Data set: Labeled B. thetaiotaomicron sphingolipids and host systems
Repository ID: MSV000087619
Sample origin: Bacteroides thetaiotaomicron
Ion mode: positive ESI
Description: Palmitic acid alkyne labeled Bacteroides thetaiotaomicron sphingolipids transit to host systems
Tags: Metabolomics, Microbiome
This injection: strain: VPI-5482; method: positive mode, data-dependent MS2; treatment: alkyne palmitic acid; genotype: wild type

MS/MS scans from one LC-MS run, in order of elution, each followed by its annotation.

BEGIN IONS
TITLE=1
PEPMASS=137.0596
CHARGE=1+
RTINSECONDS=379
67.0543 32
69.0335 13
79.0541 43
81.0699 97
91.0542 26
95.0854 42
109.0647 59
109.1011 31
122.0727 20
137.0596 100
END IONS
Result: The ion is C8H9O2+.
Assigned peaks: 67.0543: C5H7+; 69.0335: C4H5O+; 79.0541: C6H7+; 81.0699: C6H9+; 91.0542: C7H7+; 109.0647: C7H9O+; 137.0596: C8H9O2+ precursor

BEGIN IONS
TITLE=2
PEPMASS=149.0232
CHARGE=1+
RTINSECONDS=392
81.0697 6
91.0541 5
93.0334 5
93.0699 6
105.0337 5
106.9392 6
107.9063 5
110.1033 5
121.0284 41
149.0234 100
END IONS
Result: The ion is C8H5O3+.
Assigned peaks: 93.0334: C6H5O+; 105.0337: C7H5O+; 121.0284: C7H5O2+; 149.0234: C8H5O3+ precursor

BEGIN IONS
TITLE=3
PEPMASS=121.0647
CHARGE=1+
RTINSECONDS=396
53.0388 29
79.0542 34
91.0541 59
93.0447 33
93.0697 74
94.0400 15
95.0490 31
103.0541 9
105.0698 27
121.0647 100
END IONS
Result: The ion is C8H9O+.
Assigned peaks: 53.0388: C4H5+; 79.0542: C6H7+; 91.0541: C7H7+; 93.0697: C7H9+; 95.0490: C6H7O+; 103.0541: C8H7+; 121.0647: C8H9O+ precursor

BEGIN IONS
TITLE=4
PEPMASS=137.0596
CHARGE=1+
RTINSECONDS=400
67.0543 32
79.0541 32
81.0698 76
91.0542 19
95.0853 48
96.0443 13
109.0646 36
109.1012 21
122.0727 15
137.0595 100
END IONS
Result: The ion is C8H9O2+.
Assigned peaks: 67.0543: C5H7+; 79.0541: C6H7+; 81.0698: C6H9+; 91.0542: C7H7+; 109.0646: C7H9O+; 137.0595: C8H9O2+ precursor

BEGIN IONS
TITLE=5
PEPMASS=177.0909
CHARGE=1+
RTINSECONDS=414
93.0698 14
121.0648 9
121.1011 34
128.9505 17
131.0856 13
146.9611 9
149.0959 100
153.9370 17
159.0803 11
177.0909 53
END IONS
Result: The ion is C11H13O2+.
Assigned peaks: 93.0698: C7H9+; 121.0648: C8H9O+; 121.1011: C9H13+; 131.0856: C10H11+; 149.0959: C10H13O+; 159.0803: C11H11O+; 177.0909: C11H13O2+ precursor

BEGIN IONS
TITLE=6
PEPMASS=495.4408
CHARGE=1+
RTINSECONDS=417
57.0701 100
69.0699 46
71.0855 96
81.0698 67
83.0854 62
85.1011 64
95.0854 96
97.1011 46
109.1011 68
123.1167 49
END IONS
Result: The ion is C31H59O4+. Likely class: Glycerolipids.
Assigned peaks: 57.0701: C4H9+; 69.0699: C5H9+; 71.0855: C5H11+; 81.0698: C6H9+; 83.0854: C6H11+; 85.1011: C6H13+; 95.0854: C7H11+; 97.1011: C7H13+; 109.1011: C8H13+; 123.1167: C9H15+

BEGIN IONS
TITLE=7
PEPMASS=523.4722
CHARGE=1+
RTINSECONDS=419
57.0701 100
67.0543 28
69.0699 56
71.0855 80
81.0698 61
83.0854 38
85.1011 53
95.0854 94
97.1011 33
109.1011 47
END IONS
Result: The ion is C33H63O4+. Likely class: Glycerolipids.
Assigned peaks: 57.0701: C4H9+; 67.0543: C5H7+; 69.0699: C5H9+; 71.0855: C5H11+; 81.0698: C6H9+; 83.0854: C6H11+; 85.1011: C6H13+; 95.0854: C7H11+; 97.1011: C7H13+; 109.1011: C8H13+

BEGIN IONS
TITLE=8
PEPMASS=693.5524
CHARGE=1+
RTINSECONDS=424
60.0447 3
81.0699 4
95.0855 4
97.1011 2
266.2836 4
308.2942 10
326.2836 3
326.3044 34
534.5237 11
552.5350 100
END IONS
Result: C37H78N2O7P+; most likely C37H77N2O7P as [M+H]+. No structure assigned. Likely class: Organic phosphoric acids and derivatives.
Assigned peaks: 81.0699: C6H9+; 266.2836: C18H36N+; 308.2942: C20H38NO+; 326.3044: C20H40NO2+; 534.5237: C35H68NO2+; 552.5350: C35H70NO3+
